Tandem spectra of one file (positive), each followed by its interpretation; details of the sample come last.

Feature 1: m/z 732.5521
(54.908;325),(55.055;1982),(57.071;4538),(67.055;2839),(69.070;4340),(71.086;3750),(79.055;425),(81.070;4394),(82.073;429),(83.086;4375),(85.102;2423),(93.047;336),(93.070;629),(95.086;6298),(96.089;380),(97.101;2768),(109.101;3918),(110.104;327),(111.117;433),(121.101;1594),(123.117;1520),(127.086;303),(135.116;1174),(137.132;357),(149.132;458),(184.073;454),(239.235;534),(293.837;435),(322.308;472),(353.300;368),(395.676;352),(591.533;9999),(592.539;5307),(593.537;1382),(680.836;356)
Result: Fragments are those of a phosphatidylethanolamine. Mass fits PE 35:1, C40H78NO8P, as [M+H]+. Only the total of carbons and double bonds is known. Retention time: 21.2 min.
Peaks:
55.055: C4H7+
57.071: C4H9+
67.055: C5H7+
69.070: C5H9+
71.086: C5H11+
79.055: C6H7+
81.070: C6H9+
83.086: C6H11+
85.102: C6H13+
93.070: C7H9+
95.086: C7H11+
97.101: C7H13+
109.101: C8H13+
111.117: C8H15+
121.101: C9H13+
123.117: C9H15+
135.116: C10H15+
149.132: C11H17+

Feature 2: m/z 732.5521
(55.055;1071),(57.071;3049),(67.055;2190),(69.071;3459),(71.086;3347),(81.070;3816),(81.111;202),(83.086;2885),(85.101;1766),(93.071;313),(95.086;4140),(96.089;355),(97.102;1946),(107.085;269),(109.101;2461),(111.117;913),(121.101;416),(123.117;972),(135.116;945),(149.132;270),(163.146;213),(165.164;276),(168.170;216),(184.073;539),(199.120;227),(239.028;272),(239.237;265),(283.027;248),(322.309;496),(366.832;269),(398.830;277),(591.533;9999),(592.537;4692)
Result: Precursor ion composition C40H79NO8P+; no structure assigned. Retention time: 21.3 min.
Peaks:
55.055: C4H7+
57.071: C4H9+
67.055: C5H7+
69.071: C5H9+
71.086: C5H11+
81.070: C6H9+
83.086: C6H11+
85.101: C6H13+
95.086: C7H11+
97.102: C7H13+
109.101: C8H13+
111.117: C8H15+
121.101: C9H13+
123.117: C9H15+
135.116: C10H15+

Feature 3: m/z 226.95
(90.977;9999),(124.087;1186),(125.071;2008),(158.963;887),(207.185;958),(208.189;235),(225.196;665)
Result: Unknown. Retention time: 21.2 min.

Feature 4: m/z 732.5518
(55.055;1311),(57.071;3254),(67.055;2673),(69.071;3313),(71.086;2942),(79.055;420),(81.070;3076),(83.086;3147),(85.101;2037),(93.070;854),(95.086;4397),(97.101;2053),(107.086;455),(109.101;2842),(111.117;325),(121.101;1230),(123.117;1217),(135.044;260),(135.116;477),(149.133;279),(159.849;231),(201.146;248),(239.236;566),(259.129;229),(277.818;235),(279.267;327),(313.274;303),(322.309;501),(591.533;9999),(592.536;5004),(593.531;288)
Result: Level 3: PE 35:1 | C40H78NO8P | [M+H]+. Only the total of carbons and double bonds is known. Retention time: 21.1 min.
Peaks:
55.055: C4H7+
57.071: C4H9+
67.055: C5H7+
69.071: C5H9+
71.086: C5H11+
79.055: C6H7+
81.070: C6H9+
83.086: C6H11+
85.101: C6H13+
93.070: C7H9+
95.086: C7H11+
97.101: C7H13+
107.086: C8H11+
109.101: C8H13+
121.101: C9H13+
123.117: C9H15+
135.116: C10H15+

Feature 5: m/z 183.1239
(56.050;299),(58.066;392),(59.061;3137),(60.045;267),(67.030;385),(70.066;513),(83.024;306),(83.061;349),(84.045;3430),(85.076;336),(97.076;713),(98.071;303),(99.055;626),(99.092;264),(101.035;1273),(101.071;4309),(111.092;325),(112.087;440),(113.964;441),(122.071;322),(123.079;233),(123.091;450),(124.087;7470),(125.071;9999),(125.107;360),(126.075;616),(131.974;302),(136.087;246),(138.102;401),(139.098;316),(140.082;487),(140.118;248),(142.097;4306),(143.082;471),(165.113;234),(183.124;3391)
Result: Unknown. Retention time: 21.0 min.

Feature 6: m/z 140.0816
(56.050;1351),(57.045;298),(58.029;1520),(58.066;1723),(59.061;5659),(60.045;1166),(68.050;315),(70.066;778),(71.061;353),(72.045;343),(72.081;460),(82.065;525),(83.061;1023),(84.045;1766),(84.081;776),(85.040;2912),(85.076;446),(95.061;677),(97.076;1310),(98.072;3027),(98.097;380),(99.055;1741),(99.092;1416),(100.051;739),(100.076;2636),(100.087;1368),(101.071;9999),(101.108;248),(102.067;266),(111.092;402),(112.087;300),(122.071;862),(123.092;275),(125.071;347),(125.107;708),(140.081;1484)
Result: Unassigned. Retention time: 21.0 min.

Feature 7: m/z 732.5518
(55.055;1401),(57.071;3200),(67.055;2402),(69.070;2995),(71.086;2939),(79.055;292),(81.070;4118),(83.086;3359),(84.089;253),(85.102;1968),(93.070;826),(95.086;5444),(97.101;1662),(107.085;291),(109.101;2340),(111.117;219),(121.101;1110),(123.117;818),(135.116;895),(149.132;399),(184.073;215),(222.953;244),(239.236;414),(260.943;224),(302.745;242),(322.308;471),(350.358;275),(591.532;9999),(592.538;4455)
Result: Fragments are those of a phosphatidylethanolamine. Mass fits PE 35:1, C40H78NO8P, as [M+H]+. Only the total of carbons and double bonds is known. Retention time: 20.9 min.
Peaks:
55.055: C4H7+
57.071: C4H9+
67.055: C5H7+
69.070: C5H9+
71.086: C5H11+
81.070: C6H9+
83.086: C6H11+
85.102: C6H13+
93.070: C7H9+
95.086: C7H11+
97.101: C7H13+
109.101: C8H13+
121.101: C9H13+
123.117: C9H15+
135.116: C10H15+

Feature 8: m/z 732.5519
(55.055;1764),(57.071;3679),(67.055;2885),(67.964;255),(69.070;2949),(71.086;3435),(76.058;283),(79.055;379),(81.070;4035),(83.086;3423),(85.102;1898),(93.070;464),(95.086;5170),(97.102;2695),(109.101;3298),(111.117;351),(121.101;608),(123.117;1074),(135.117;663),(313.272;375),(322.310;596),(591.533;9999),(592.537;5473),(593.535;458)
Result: Level 3: PE 35:1 | C40H78NO8P | [M+H]+. Retention time: 21.0 min.
Peaks:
55.055: C4H7+
57.071: C4H9+
67.055: C5H7+
69.070: C5H9+
71.086: C5H11+
81.070: C6H9+
83.086: C6H11+
85.102: C6H13+
93.070: C7H9+
95.086: C7H11+
97.102: C7H13+
109.101: C8H13+
121.101: C9H13+
123.117: C9H15+
135.117: C10H15+
322.310: C21H40NO+

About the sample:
Organism: Streptomyces griseoflavus
Instrument: Q Exactive
Preparation in this study: LC-purified hormaomycin analysed on a Q Exactive mass spectrometer.
Run type: standard
Material: hormaomycin (LC purified)
Method: Q Exactive
Strain: W384
Data set: hormaomycin (Streptomyces griseoflavus W384)
Accession: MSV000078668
